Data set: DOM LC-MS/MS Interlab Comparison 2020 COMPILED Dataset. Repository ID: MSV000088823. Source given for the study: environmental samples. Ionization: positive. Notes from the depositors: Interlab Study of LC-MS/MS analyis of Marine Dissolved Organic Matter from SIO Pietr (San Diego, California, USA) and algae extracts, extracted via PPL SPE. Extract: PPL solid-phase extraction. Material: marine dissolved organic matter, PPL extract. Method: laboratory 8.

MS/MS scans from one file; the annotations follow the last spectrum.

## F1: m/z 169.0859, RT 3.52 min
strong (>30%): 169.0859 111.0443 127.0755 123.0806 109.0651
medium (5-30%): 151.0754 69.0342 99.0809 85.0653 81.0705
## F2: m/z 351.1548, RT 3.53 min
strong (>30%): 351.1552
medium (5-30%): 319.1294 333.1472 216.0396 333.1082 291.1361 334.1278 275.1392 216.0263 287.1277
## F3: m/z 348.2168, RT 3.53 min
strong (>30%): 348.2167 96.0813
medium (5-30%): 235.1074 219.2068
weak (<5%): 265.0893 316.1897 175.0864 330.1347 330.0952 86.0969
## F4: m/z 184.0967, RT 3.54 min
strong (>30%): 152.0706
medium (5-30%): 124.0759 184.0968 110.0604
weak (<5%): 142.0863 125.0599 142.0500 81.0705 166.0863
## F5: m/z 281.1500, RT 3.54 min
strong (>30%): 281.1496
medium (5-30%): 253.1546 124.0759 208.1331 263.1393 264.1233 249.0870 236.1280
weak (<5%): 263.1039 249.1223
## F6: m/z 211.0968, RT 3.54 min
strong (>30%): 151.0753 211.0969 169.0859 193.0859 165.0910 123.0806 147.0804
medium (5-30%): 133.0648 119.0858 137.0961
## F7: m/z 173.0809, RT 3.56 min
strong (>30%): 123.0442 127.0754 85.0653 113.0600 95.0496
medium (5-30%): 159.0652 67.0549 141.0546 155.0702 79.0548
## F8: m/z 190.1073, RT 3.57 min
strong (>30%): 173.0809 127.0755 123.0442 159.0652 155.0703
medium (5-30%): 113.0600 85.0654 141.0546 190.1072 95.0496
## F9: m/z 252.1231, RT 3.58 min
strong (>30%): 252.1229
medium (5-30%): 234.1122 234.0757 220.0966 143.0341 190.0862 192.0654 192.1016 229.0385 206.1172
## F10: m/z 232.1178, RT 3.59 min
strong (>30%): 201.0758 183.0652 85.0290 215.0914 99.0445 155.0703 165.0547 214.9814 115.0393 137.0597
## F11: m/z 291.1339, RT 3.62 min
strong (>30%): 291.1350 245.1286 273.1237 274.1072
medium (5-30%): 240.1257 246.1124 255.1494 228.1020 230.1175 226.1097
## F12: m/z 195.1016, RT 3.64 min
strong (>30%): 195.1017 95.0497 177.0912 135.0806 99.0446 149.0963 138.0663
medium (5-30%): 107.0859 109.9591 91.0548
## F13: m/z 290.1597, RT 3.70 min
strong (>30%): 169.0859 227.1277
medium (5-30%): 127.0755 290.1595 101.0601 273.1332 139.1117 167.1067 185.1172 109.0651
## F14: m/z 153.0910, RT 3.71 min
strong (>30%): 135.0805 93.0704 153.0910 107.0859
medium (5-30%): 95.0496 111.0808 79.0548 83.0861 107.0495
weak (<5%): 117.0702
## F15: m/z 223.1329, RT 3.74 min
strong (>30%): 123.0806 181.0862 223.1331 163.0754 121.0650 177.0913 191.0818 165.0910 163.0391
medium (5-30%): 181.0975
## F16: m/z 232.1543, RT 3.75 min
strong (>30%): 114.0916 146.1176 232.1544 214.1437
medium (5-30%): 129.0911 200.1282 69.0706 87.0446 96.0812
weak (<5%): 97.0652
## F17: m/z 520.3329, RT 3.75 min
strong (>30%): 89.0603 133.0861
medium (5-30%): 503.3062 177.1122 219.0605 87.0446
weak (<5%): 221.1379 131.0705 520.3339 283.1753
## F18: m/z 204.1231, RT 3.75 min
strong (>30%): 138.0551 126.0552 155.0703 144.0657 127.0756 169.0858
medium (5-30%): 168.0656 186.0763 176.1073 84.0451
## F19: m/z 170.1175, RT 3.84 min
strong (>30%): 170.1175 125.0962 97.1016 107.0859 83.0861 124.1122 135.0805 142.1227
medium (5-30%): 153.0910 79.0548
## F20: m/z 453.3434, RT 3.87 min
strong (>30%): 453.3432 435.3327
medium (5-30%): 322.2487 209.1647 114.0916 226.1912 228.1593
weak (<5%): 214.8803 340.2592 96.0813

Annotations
F1 (169.0859): Ion formula C9H13O3+; adduct and structure open. Estimated probability 1.00. May be an in-source fragment of F6.
F2 (351.1548): Ion formula C17H23N2O6+; adduct and structure open.
F3 (348.2168): Ion formula C20H30NO4+; adduct and structure open.
F4 (184.0967): Fragments: 152.0706 C8H10NO2+, 124.0759 C7H10NO+. Ion formula C9H14NO3+; adduct and structure open. Estimated probability 1.00.
F5 (281.1500): Ion formula C14H21N2O4+; adduct and structure open. Estimated probability 0.91.
F6 (211.0968): C11H15O4+; most likely C11H14O4 as [M+H]+. No structure assigned.
F7 (173.0809): Ion formula C8H13O4+; adduct and structure open.
F8 (190.1073): C8H16NO4+; most likely C8H12O4 as [M+NH4]+. No structure assigned.
Candidates for C8H12O4 [M+NH4]+, with the chance of each: methyl 5,5-dimethyl-2-oxooxolane-3-carboxylate, COC(=O)C1CC(C)(C)OC1=O 0.09 | methyl (2R,3R)-2,3-dimethyl-5-oxooxolane-2-carboxylate, COC(=O)C1(C)OC(=O)CC1C 0.03 | none of these 0.88
F9 (252.1231): Ion formula C13H18NO4+; adduct and structure open. Estimated probability 0.96.
F10 (232.1178): C10H18NO5+; most likely C10H14O5 as [M+NH4]+. No structure assigned. Estimated probability 0.95.
F11 (291.1339): Ion formula C15H19N2O4+; adduct and structure open. Estimated probability 0.98.
F12 (195.1016): Ion formula C11H15O3+; adduct and structure open.
F13 (290.1597): Ion formula C13H24NO6+; adduct and structure open. Estimated probability 0.99.
F14 (153.0910): Ion formula C9H13O2+; adduct and structure open. May be an in-source fragment.
F15 (223.1329): Ion formula C13H19O3+; adduct and structure open.
F16 (232.1543): Ion formula C11H22NO4+; adduct and structure open.
F17 (520.3329): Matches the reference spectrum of undecaethylene glycol. Formula C22H46O12, ion [M+NH4]+, structure OCCOCCOCCOCCOCCOCCOCCOCCOCCOCCOCCO.
F18 (204.1231): Ion formula C9H18NO4+; adduct and structure open.
F19 (170.1175): Ion formula C9H16NO2+; adduct and structure open.
F20 (453.3434): Peaks explained: 435.3327 C24H43N4O3+, 322.2487 C18H32N3O2+, 209.1647 C12H21N2O+. Ion formula C24H45N4O4+; adduct and structure open. Estimated probability 0.99.
